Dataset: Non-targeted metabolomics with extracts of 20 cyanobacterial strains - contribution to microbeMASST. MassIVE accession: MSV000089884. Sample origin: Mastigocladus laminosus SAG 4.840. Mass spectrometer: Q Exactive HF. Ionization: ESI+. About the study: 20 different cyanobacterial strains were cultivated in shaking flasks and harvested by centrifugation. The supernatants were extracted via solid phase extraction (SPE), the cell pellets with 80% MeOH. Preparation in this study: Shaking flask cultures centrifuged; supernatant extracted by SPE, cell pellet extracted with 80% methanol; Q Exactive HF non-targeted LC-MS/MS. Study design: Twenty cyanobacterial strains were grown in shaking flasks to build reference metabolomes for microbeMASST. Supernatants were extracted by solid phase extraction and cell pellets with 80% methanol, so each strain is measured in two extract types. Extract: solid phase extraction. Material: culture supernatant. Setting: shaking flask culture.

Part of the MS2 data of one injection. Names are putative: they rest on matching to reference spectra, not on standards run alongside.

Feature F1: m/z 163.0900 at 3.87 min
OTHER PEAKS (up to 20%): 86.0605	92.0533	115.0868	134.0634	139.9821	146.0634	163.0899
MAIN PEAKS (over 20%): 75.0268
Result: Composition C6H15N2OS+; not identified further. Class: Carboxylic acids and derivatives.
Peak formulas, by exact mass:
- m/z 163.0899 C6H15N2OS+ precursor
- m/z 92.0533 C3H10NS+
- m/z 86.0605 C4H8NO+
- m/z 75.0268 C3H7S+

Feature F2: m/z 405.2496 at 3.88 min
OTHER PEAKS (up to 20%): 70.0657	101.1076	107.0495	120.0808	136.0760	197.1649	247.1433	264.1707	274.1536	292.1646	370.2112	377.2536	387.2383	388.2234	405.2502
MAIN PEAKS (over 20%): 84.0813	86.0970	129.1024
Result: Likely formula C21H32N4O4 ([M+H]+, ion C21H33N4O4+).
Peak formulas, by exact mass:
- m/z 405.2502 C21H33N4O4+ precursor
- m/z 264.1707 C14H22N3O2+
- m/z 197.1649 C11H21N2O+
- m/z 136.0760 C8H10NO+
- m/z 129.1024 C6H13N2O+
- m/z 107.0495 C7H7O+
- m/z 101.1076 C5H13N2+
- m/z 86.0970 C5H12N+
- m/z 84.0813 C5H10N+
- m/z 70.0657 C4H8N+

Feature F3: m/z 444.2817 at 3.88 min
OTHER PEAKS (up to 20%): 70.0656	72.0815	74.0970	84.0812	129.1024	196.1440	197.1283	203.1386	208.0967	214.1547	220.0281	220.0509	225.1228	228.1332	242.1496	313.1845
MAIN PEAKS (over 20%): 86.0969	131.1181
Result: Likely formula C20H37N5O6 ([M+H]+, ion C20H38N5O6+).
Peak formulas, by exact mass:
- m/z 242.1496 C11H20N3O3+
- m/z 208.0967 C11H14NO3+
- m/z 197.1283 C10H17N2O2+
- m/z 131.1181 C6H15N2O+
- m/z 129.1024 C6H13N2O+
- m/z 86.0969 C5H12N+
- m/z 72.0815 C4H10N+
- m/z 70.0656 C4H8N+

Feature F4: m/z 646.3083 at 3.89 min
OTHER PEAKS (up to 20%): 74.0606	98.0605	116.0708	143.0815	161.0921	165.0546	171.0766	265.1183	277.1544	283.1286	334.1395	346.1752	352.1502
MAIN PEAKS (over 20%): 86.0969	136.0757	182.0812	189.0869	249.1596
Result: Likely formula C31H43N5O10 ([M+H]+, ion C31H44N5O10+). Class: Carboxylic acids and derivatives.
Chance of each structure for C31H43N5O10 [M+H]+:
- CCC(C)C(NC(=O)C(N)Cc1ccc(O)cc1)C(=O)NC(CO)C(=O)NC(C(=O)NC(Cc1ccc(O)cc1)C(=O)O)C(C)O (in silico): 18%
- other: 82%
Peak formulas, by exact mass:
- m/z 352.1502 C16H22N3O6+
- m/z 277.1544 C15H21N2O3+
- m/z 249.1596 C14H21N2O2+
- m/z 189.0869 C7H13N2O4+
- m/z 182.0812 C9H12NO3+
- m/z 165.0546 C9H9O3+
- m/z 161.0921 C6H13N2O3+
- m/z 143.0815 C6H11N2O2+
- m/z 136.0757 C8H10NO+
- m/z 116.0708 C5H10NO2+
- m/z 86.0969 C5H12N+
- m/z 74.0606 C3H8NO+

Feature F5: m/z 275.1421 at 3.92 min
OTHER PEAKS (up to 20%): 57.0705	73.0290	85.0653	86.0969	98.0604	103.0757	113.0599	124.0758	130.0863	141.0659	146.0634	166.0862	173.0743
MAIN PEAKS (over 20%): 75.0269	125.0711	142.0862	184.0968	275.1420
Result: Composition C12H23N2O3S+; not identified further. Class: Carboxylic acids and derivatives.
Peak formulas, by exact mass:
- m/z 275.1420 C12H23N2O3S+ precursor
- m/z 184.0968 C9H14NO3+
- m/z 173.0743 C7H13N2OS+
- m/z 146.0634 C6H12NOS+
- m/z 142.0862 C7H12NO2+
- m/z 141.0659 C6H9N2O2+
- m/z 125.0711 C6H9N2O+
- m/z 124.0758 C7H10NO+
- m/z 98.0604 C5H8NO+
- m/z 86.0969 C5H12N+
- m/z 85.0653 C5H9O+
- m/z 75.0269 C3H7S+

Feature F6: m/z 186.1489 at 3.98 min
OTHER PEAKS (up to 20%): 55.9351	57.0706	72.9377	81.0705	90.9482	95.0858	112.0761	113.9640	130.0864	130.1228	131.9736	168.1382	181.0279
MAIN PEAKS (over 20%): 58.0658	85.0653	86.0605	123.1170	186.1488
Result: Composition C10H20NO2+; not identified further.
Peak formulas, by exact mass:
- m/z 186.1488 C10H20NO2+ precursor
- m/z 168.1382 C10H18NO+
- m/z 130.1228 C7H16NO+
- m/z 130.0864 C6H12NO2+
- m/z 123.1170 C9H15+
- m/z 112.0761 C6H10NO+
- m/z 86.0605 C4H8NO+
- m/z 85.0653 C5H9O+
- m/z 81.0705 C6H9+
- m/z 58.0658 C3H8N+
- m/z 57.0706 C4H9+

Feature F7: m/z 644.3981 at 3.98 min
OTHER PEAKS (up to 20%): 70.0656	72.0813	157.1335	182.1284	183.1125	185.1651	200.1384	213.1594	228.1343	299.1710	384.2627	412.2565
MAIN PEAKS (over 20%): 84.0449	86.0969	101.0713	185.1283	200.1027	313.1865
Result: Likely formula C29H53N7O9 ([M+H]+, ion C29H54N7O9+). Class: Carboxylic acids and derivatives.
Peak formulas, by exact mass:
- m/z 412.2565 C19H34N5O5+
- m/z 313.1865 C13H29O8+
- m/z 299.1710 C12H27O8+
- m/z 228.1343 C10H18N3O3+
- m/z 200.1027 C8H14N3O3+
- m/z 185.1651 C10H21N2O+
- m/z 185.1283 C9H17N2O2+
- m/z 183.1125 C9H15N2O2+
- m/z 182.1284 C9H16N3O+
- m/z 157.1335 C8H17N2O+
- m/z 101.0713 C4H9N2O+
- m/z 86.0969 C5H12N+
- m/z 84.0449 C4H6NO+
- m/z 72.0813 C4H10N+
- m/z 70.0656 C4H8N+

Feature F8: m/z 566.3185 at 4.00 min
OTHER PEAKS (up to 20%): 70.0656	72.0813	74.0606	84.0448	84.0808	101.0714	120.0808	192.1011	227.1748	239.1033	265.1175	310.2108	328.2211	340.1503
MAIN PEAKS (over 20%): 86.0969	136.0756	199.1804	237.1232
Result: Likely formula C27H43N5O8 ([M+H]+, ion C27H44N5O8+). Class: Polypeptides.
Peak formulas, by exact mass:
- m/z 265.1175 C11H15N5O3+•
- m/z 239.1033 C11H15N2O4+
- m/z 237.1232 C12H17N2O3+
- m/z 199.1804 C11H23N2O+
- m/z 136.0756 C8H10NO+
- m/z 101.0714 C4H9N2O+
- m/z 86.0969 C5H12N+
- m/z 84.0448 C4H6NO+
- m/z 74.0606 C3H8NO+
- m/z 70.0656 C4H8N+

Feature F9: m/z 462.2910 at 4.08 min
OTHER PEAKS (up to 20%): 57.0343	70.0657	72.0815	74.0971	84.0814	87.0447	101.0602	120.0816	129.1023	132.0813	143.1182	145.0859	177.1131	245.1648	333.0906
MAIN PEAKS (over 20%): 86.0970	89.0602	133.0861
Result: Composition C19H44NO11+; not identified further. Class: Glycerolipids.
Peak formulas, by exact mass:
- m/z 177.1131 C8H17O4+
- m/z 145.0859 C7H13O3+
- m/z 133.0861 C6H13O3+
- m/z 101.0602 C5H9O2+
- m/z 89.0602 C4H9O2+
- m/z 87.0447 C4H7O2+
- m/z 57.0343 C3H5O+

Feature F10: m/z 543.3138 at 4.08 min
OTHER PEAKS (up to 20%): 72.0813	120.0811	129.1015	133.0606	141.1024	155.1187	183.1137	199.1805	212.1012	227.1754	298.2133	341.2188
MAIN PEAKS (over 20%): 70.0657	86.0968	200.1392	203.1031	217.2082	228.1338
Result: Likely formula C24H42N6O8 ([M+H]+, ion C24H43N6O8+). Class: Polypeptides.
Peak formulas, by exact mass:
- m/z 298.2133 C15H28N3O3+
- m/z 228.1338 C8H16N6O2+•
- m/z 227.1754 C12H23N2O2+
- m/z 203.1031 C8H15N2O4+
- m/z 200.1392 C9H18N3O2+
- m/z 199.1805 C11H23N2O+
- m/z 183.1137 C9H15N2O2+
- m/z 155.1187 C8H15N2O+
- m/z 141.1024 C7H13N2O+
- m/z 133.0606 C4H9N2O3+
- m/z 120.0811 C8H10N+
- m/z 86.0968 C5H12N+
- m/z 72.0813 C4H10N+
- m/z 70.0657 C4H8N+

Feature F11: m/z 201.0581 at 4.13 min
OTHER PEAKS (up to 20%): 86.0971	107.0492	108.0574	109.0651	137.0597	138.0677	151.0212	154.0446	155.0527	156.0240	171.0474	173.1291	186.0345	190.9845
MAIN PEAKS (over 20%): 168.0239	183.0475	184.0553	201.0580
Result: Likely formula C9H12O3S ([M+H]+, ion C9H13O3S+).
Peak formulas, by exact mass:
- m/z 201.0580 C9H13O3S+ precursor
- m/z 186.0345 C8H10O3S+•
- m/z 184.0553 C9H12O2S+•
- m/z 183.0475 C9H11O2S+
- m/z 171.0474 C8H11O2S+
- m/z 168.0239 C8H8O2S+•
- m/z 156.0240 C7H8O2S+•
- m/z 151.0212 C8H7OS+
- m/z 138.0677 C8H10O2+•
- m/z 137.0597 C8H9O2+
- m/z 109.0651 C7H9O+
- m/z 108.0574 C7H8O+•
- m/z 107.0492 C7H7O+

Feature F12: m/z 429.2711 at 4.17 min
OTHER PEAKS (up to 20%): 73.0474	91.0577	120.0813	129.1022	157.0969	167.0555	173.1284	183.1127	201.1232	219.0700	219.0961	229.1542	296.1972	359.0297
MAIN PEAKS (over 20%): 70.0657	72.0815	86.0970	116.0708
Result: Likely formula C20H36N4O6 ([M+H]+, ion C20H37N4O6+).
Peak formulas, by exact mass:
- m/z 296.1972 C15H26N3O3+
- m/z 201.1232 C9H17N2O3+
- m/z 183.1127 C9H15N2O2+
- m/z 173.1284 C8H17N2O2+
- m/z 167.0555 C5H11O6+
- m/z 157.0969 C7H13N2O2+
- m/z 120.0813 C8H10N+
- m/z 116.0708 C5H10NO2+
- m/z 86.0970 C5H12N+
- m/z 72.0815 C4H10N+
- m/z 70.0657 C4H8N+

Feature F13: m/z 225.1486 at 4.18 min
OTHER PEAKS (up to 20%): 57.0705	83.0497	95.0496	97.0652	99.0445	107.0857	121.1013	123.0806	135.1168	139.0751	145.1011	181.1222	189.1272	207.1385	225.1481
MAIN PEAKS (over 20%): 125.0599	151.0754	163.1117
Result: Composition C13H21O3+; not identified further.
Peak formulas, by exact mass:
- m/z 225.1481 C13H21O3+ precursor
- m/z 207.1385 C13H19O2+
- m/z 181.1222 C11H17O2+
- m/z 163.1117 C11H15O+
- m/z 151.0754 C9H11O2+
- m/z 145.1011 C11H13+
- m/z 125.0599 C7H9O2+
- m/z 123.0806 C8H11O+
- m/z 121.1013 C9H13+
- m/z 107.0857 C8H11+
- m/z 99.0445 C5H7O2+
- m/z 97.0652 C6H9O+
- m/z 83.0497 C5H7O+
- m/z 57.0705 C4H9+

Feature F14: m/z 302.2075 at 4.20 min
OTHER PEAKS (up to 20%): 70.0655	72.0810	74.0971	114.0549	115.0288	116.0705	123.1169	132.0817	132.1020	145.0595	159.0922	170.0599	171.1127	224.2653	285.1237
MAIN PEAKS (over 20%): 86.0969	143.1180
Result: Likely formula C14H27N3O4 ([M+H]+, ion C14H28N3O4+).
Chance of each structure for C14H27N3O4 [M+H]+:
- CC(C)CC(N)C(=O)NCC(=O)NC(CC(C)C)C(=O)O: 13%
- Leu-Gly-Ile, CCC(C)C(NC(=O)CNC(=O)C(N)CC(C)C)C(=O)O: 8%
- Ile-Gly-Leu, CCC(C)C(N)C(=O)NCC(=O)NC(CC(C)C)C(=O)O: 7%
- Ile-Gly-Ile, CCC(C)C(N)C(=O)NCC(=O)NC(C(=O)O)C(C)CC: 5%
- other: 67%
Peak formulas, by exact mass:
- m/z 171.1127 C8H15N2O2+
- m/z 159.0922 C10H11N2+
- m/z 143.1180 C7H15N2O+
- m/z 132.1020 C6H14NO2+
- m/z 86.0969 C5H12N+
- m/z 74.0971 C4H12N+
- m/z 70.0655 C4H8N+

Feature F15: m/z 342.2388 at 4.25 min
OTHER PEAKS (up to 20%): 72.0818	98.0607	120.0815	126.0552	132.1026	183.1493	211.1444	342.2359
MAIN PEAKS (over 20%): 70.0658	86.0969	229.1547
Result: [M+H]+, C17H31N3O4, N1(C(=O)C(N)C(C)CC)CCCC1C(=O)NC(C(=O)O)C(C)CC, diprotin A [level 2] A positional isomer or stereoisomer could give the same spectrum. Belongs to Carboxylic acids and derivatives.
Peak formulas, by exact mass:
- m/z 342.2359 C17H32N3O4+ precursor
- m/z 229.1547 C11H21N2O3+
- m/z 211.1444 C11H19N2O2+
- m/z 183.1493 C10H19N2O+
- m/z 132.1026 C6H14NO2+
- m/z 126.0552 C6H8NO2+
- m/z 98.0607 C5H8NO+
- m/z 86.0969 C5H12N+
- m/z 70.0658 C4H8N+

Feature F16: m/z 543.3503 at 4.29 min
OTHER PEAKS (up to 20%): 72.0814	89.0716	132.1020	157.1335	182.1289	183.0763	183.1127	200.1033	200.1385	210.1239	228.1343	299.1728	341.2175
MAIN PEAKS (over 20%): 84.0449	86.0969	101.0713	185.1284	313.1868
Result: Likely formula C25H46N6O7 ([M+H]+, ion C25H47N6O7+). Class: Carboxylic acids and derivatives.
Peak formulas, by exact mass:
- m/z 299.1728 C13H23N4O4+
- m/z 228.1343 C10H18N3O3+
- m/z 210.1239 C10H16N3O2+
- m/z 200.1033 C8H14N3O3+
- m/z 185.1284 C9H17N2O2+
- m/z 183.1127 C9H15N2O2+
- m/z 183.0763 C8H11N2O3+
- m/z 182.1289 C9H16N3O+
- m/z 157.1335 C8H17N2O+
- m/z 132.1020 C6H14NO2+
- m/z 101.0713 C4H9N2O+
- m/z 89.0716 C3H9N2O+
- m/z 86.0969 C5H12N+
- m/z 84.0449 C4H6NO+
- m/z 72.0814 C4H10N+

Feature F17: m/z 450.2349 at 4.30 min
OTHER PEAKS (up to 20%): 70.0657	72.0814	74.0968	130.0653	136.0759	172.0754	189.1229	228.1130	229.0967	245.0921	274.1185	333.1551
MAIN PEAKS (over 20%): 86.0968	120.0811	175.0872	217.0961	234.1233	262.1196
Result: Likely formula C21H31N5O6 ([M+H]+, ion C21H32N5O6+). Class: Polypeptides.
Chance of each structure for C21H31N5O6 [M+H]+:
- CC(NC(=O)C(Cc1ccccc1)NC(=O)C(N)CC(N)=O)C(=O)NC(C(=O)O)C(C)C (in silico): 18%
- other: 82%
Peak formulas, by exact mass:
- m/z 274.1185 C14H16N3O3+
- m/z 262.1196 C13H16N3O3+
- m/z 245.0921 C13H13N2O3+
- m/z 234.1233 C12H16N3O2+
- m/z 228.1130 C13H14N3O+
- m/z 217.0961 C10H11N5O+•
- m/z 175.0872 C10H11N2O+
- m/z 172.0754 C11H10NO+
- m/z 136.0759 C8H10NO+
- m/z 130.0653 C9H8N+
- m/z 120.0811 C8H10N+
- m/z 86.0968 C5H12N+
- m/z 74.0968 C4H12N+
- m/z 72.0814 C4H10N+
- m/z 70.0657 C4H8N+

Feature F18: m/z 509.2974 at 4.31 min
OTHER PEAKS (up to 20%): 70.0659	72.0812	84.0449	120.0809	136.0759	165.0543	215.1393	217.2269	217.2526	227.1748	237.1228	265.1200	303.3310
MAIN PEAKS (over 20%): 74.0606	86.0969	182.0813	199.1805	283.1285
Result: Likely formula C25H40N4O7 ([M+H]+, ion C25H41N4O7+). Class: Polypeptides.
Peak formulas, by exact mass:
- m/z 215.1393 C10H19N2O3+
- m/z 199.1805 C11H23N2O+
- m/z 182.0813 C9H12NO3+
- m/z 165.0543 C9H9O3+
- m/z 136.0759 C8H10NO+
- m/z 86.0969 C5H12N+
- m/z 74.0606 C3H8NO+
- m/z 70.0659 C4H8N+

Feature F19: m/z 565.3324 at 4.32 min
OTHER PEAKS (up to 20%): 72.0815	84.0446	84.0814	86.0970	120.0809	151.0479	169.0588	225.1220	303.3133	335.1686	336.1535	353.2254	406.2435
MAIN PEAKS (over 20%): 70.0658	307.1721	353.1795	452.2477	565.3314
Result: Likely formula C25H46N6O7 ([M+Na]+, ion C25H46N6NaO7+). Class: Carboxylic acids and derivatives. Another ion of the same compound would help confirm this.
Peak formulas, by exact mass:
- m/z 565.3314 C25H46N6NaO7+ precursor
- m/z 406.2435 C18H33N5NaO4+
- m/z 336.1535 C14H23N3NaO5+
- m/z 335.1686 C11H23N6O6+
- m/z 303.3133 C16H39N4O+
- m/z 225.1220 C9H18N2NaO3+
- m/z 169.0588 C5H10N2NaO3+
- m/z 151.0479 C5H8N2NaO2+
- m/z 120.0809 C8H10N+
- m/z 86.0970 C5H12N+
- m/z 84.0814 C5H10N+
- m/z 84.0446 C4H6NO+
- m/z 72.0815 C4H10N+
- m/z 70.0658 C4H8N+

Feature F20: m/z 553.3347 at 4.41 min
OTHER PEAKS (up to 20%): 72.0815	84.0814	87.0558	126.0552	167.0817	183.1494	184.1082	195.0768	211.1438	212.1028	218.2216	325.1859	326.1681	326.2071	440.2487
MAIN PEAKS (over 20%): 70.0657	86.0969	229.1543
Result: Likely formula C26H44N6O7 ([M+H]+, ion C26H45N6O7+).
Peak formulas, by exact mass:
- m/z 326.2071 C14H26N6O3+•
- m/z 326.1681 C10H24N5O7+
- m/z 229.1543 C11H21N2O3+
- m/z 212.1028 C9H14N3O3+
- m/z 211.1438 C11H19N2O2+
- m/z 195.0768 C9H11N2O3+
- m/z 184.1082 C8H14N3O2+
- m/z 183.1494 C10H19N2O+
- m/z 167.0817 C8H11N2O2+
- m/z 126.0552 C6H8NO2+
- m/z 87.0558 C3H7N2O+
- m/z 86.0969 C5H12N+
- m/z 84.0814 C5H10N+
- m/z 72.0815 C4H10N+
- m/z 70.0657 C4H8N+

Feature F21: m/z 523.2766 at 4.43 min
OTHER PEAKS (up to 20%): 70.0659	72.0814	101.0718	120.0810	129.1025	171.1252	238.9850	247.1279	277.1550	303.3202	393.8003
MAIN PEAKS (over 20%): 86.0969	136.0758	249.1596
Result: Likely formula C25H38N4O8 ([M+H]+, ion C25H39N4O8+). Class: Polypeptides.
Chance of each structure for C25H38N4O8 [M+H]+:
- CC(C)CC(NC(=O)C(N)Cc1ccc(O)cc1)C(=O)NC(CCC(=O)O)C(=O)NC(C(=O)O)C(C)C (in silico): 8%
- CCC(C)C(NC(=O)C(N)Cc1ccc(O)cc1)C(=O)NC(CCC(=O)O)C(=O)NC(C(=O)O)C(C)C (in silico): 5%
- other: 87%
Peak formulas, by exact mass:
- m/z 277.1550 C15H21N2O3+
- m/z 249.1596 C14H21N2O2+
- m/z 136.0758 C8H10NO+
- m/z 120.0810 C8H10N+
- m/z 86.0969 C5H12N+
- m/z 72.0814 C4H10N+
- m/z 70.0659 C4H8N+

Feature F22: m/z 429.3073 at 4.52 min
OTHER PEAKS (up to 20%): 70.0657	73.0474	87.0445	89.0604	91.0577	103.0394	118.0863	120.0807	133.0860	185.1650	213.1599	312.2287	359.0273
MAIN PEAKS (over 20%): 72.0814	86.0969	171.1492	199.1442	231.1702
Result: Likely formula C21H40N4O5 ([M+H]+, ion C21H41N4O5+).
Chance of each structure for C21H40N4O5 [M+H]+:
- CC(C)CC(NC(=O)C(NC(=O)C(N)C(C)C)C(C)C)C(=O)NC(C(=O)O)C(C)C (in silico): 9%
- CCC(C)C(NC(=O)C(NC(=O)C(N)C(C)C)C(C)C)C(=O)NC(C(=O)O)C(C)C (in silico): 3%
- other: 88%
Peak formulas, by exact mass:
- m/z 231.1702 C11H23N2O3+
- m/z 199.1442 C10H19N2O2+
- m/z 185.1650 C10H21N2O+
- m/z 171.1492 C9H19N2O+
- m/z 103.0394 C4H7O3+
- m/z 86.0969 C5H12N+
- m/z 72.0814 C4H10N+
- m/z 70.0657 C4H8N+

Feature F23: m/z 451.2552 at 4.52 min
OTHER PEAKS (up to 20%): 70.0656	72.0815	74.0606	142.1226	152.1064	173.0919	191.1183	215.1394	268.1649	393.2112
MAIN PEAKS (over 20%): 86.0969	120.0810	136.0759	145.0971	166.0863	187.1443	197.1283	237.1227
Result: Likely formula C22H34N4O6 ([M+H]+, ion C22H35N4O6+).
Chance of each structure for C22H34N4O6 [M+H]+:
- CC(C)CC(N)C(=O)NC(C(=O)NC(C)C(=O)NC(Cc1ccccc1)C(=O)O)C(C)O (in silico): 14%
- CCC(C)C(N)C(=O)NC(C(=O)NC(C)C(=O)NC(Cc1ccccc1)C(=O)O)C(C)O (in silico): 7%
- other: 79%
Peak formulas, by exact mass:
- m/z 215.1394 C10H19N2O3+
- m/z 197.1283 C10H17N2O2+
- m/z 191.1183 C11H15N2O+
- m/z 187.1443 C9H19N2O2+
- m/z 173.0919 C7H13N2O3+
- m/z 166.0863 C9H12NO2+
- m/z 145.0971 C6H13N2O2+
- m/z 142.1226 C8H16NO+
- m/z 136.0759 C8H10NO+
- m/z 120.0810 C8H10N+
- m/z 86.0969 C5H12N+
- m/z 74.0606 C3H8NO+
- m/z 72.0815 C4H10N+
- m/z 70.0656 C4H8N+

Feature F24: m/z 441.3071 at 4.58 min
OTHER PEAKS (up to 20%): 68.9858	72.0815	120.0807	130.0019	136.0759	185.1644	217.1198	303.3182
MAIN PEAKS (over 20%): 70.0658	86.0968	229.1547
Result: Likely formula C22H40N4O5 ([M+H]+, ion C22H41N4O5+).
Chance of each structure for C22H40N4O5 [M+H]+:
- CCC(C)C(N)C(=O)NC(C(=O)N1CCCC1C(=O)NC(C(=O)O)C(C)CC)C(C)C (in silico): 13%
- other: 87%
Peak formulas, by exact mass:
- m/z 229.1547 C11H21N2O3+
- m/z 217.1198 C9H17N2O4+
- m/z 185.1644 C10H21N2O+
- m/z 86.0968 C5H12N+
- m/z 72.0815 C4H10N+
- m/z 70.0658 C4H8N+

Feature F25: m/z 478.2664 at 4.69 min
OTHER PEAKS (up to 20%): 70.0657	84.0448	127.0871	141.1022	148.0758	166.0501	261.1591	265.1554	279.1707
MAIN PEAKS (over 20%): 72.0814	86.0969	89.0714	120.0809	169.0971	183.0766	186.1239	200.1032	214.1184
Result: Likely formula C23H35N5O6 ([M+H]+, ion C23H36N5O6+). Class: Polypeptides.
Chance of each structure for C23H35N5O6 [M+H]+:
- CC(C)C(NC(=O)C(N)CC(N)=O)C(=O)NC(C(=O)NC(Cc1ccccc1)C(=O)O)C(C)C (in silico): 17%
- other: 83%
Peak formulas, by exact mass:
- m/z 279.1707 C15H23N2O3+
- m/z 265.1554 C14H21N2O3+
- m/z 261.1591 C13H19N5O+•
- m/z 214.1184 C9H16N3O3+
- m/z 200.1032 C8H14N3O3+
- m/z 186.1239 C8H16N3O2+
- m/z 183.0766 C8H11N2O3+
- m/z 169.0971 C8H13N2O2+
- m/z 166.0501 C8H8NO3+
- m/z 148.0758 C9H10NO+
- m/z 141.1022 C7H13N2O+
- m/z 127.0871 C6H11N2O+
- m/z 120.0809 C8H10N+
- m/z 89.0714 C3H9N2O+
- m/z 86.0969 C5H12N+
- m/z 84.0448 C4H6NO+
- m/z 72.0814 C4H10N+
- m/z 70.0657 C4H8N+

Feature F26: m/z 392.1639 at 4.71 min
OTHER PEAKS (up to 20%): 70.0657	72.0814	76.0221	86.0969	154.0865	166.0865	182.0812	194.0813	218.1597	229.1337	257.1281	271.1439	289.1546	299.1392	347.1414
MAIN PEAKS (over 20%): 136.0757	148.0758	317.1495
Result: Best formula C19H25N3O4S as [M+H]+; not identified further.
Peak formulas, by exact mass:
- m/z 317.1495 C17H21N2O4+
- m/z 299.1392 C17H19N2O3+
- m/z 289.1546 C16H21N2O3+
- m/z 271.1439 C16H19N2O2+
- m/z 257.1281 C15H17N2O2+
- m/z 229.1337 C14H17N2O+
- m/z 194.0813 C10H12NO3+
- m/z 182.0812 C9H12NO3+
- m/z 166.0865 C9H12NO2+
- m/z 154.0865 C8H12NO2+
- m/z 148.0758 C9H10NO+
- m/z 136.0757 C8H10NO+
- m/z 86.0969 C5H12N+
- m/z 76.0221 C2H6NS+
- m/z 72.0814 C4H10N+
- m/z 70.0657 C4H8N+

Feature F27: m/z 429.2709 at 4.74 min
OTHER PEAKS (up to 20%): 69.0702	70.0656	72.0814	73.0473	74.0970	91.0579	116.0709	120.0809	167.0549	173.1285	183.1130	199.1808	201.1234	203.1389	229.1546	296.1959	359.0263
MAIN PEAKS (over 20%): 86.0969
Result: Likely formula C20H36N4O6 ([M+H]+, ion C20H37N4O6+). Class: Polypeptides.
Peak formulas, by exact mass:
- m/z 201.1234 C9H17N2O3+
- m/z 199.1808 C11H23N2O+
- m/z 116.0709 C5H10NO2+
- m/z 86.0969 C5H12N+
- m/z 70.0656 C4H8N+

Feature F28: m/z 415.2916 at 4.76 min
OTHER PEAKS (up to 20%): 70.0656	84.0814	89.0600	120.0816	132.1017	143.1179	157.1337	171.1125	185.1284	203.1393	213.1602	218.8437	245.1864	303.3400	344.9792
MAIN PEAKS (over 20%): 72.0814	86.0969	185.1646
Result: Likely formula C20H38N4O5 ([M+H]+, ion C20H39N4O5+).
Peak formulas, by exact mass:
- m/z 213.1602 C11H21N2O2+
- m/z 203.1393 C9H19N2O3+
- m/z 185.1646 C10H21N2O+
- m/z 185.1284 C9H17N2O2+
- m/z 171.1125 C8H15N2O2+
- m/z 157.1337 C8H17N2O+
- m/z 143.1179 C7H15N2O+
- m/z 132.1017 C6H14NO2+
- m/z 86.0969 C5H12N+
- m/z 72.0814 C4H10N+
- m/z 70.0656 C4H8N+

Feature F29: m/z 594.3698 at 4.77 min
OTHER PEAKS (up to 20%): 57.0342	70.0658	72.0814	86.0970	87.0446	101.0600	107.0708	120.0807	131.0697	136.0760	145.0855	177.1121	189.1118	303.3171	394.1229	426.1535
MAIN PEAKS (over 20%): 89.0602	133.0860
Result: Likely formula C25H52O14 ([M+NH4]+, ion C25H56NO14+). Class: Glycerolipids.
Chance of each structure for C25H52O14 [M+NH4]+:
- OCCOCCOCCOCCOCCOCCOCC(O)COCCOCCOCCOCCOCCO (in silico): 7%
- OCCOCCOCCOCCOCCOCCOCCOCCOCCOCCOCCOCC(O)CO (in silico): 5%
- COC(O)COCCOCCOCCOCCOCCOCCOCCOCCOCCOCCOCCO: 4%
- OCCOCCOCCOCCOCCOCCOCCOCC(O)COCCOCCOCCOCCO (in silico): 3%
- other: 81%
Peak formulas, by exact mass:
- m/z 177.1121 C8H17O4+
- m/z 145.0855 C7H13O3+
- m/z 133.0860 C6H13O3+
- m/z 101.0600 C5H9O2+
- m/z 89.0602 C4H9O2+
- m/z 87.0446 C4H7O2+
- m/z 57.0342 C3H5O+
